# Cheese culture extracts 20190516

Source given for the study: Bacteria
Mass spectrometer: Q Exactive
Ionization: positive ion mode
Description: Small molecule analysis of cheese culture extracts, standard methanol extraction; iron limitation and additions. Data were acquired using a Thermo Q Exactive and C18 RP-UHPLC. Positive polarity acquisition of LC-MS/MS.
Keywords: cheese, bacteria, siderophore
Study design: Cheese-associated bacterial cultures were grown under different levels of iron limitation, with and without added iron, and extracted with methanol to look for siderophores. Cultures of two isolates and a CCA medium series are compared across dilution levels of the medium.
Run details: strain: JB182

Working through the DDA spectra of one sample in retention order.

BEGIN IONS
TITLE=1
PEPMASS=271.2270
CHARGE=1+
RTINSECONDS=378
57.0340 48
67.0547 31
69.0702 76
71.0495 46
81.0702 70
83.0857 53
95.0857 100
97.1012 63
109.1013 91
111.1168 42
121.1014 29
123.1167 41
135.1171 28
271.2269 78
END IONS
Level 3: related to FA 18:2;O, with -C2H2 (-26.0157 Da). Formula C16H30O3, [M+H]+. Probably C2H2 fewer; the site is not known. The scaffold is a hypothesis.
Peaks:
  57.0340 C3H5O+
  67.0547 C5H7+
  69.0702 C5H9+
  71.0495 C4H7O+
  81.0702 C6H9+
  83.0857 C6H11+
  95.0857 C7H11+
  97.1012 C7H13+
  109.1013 C8H13+
  111.1168 C8H15+
  121.1014 C9H13+
  123.1167 C9H15+
  135.1171 C10H15+
  271.2269 precursor

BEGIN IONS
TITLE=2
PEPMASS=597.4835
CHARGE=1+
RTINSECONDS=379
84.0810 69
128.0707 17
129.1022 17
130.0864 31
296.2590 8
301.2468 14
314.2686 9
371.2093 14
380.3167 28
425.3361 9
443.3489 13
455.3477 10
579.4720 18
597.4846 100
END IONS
C34H65N2O6+; most likely C34H64N2O6 as [M+H]+. No structure assigned. Estimated probability 0.87.
Peaks:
  84.0810 C5H10N+
  128.0707 C6H10NO2+
  129.1022 C6H13N2O+
  130.0864 C6H12NO2+
  296.2590 C18H34NO2+
  314.2686 C18H36NO3+
  380.3167 C23H42NO3+
  443.3489 C24H47N2O5+
  455.3477 C25H47N2O5+
  579.4720 C34H63N2O5+
  597.4846 precursor
Structure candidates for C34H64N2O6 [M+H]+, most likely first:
  CCCCCCCCCC(=O)NCCCCC(NC(=O)CCCCCCCCCCCCCCCCC(=O)O)C(=O)O (in silico) 10%
  CCCCCCCCCC(=O)NC(CCCCNC(=O)CCCCCCCCCCCCCCCCC(=O)O)C(=O)O (in silico) 8%
  not listed 82%

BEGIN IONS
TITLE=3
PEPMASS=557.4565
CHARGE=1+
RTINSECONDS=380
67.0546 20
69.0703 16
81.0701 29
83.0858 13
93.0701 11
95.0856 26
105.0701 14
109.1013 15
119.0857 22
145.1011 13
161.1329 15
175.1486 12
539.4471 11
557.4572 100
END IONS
Composition C36H61O4+; not identified further. Class: Fatty Acyls. Estimated probability 1.00.
Peaks:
  67.0546 C5H7+
  69.0703 C5H9+
  81.0701 C6H9+
  83.0858 C6H11+
  93.0701 C7H9+
  95.0856 C7H11+
  105.0701 C8H9+
  109.1013 C8H13+
  119.0857 C9H11+
  145.1011 C11H13+
  161.1329 C12H17+
  175.1486 C13H19+
  539.4471 C36H59O3+
  557.4572 precursor
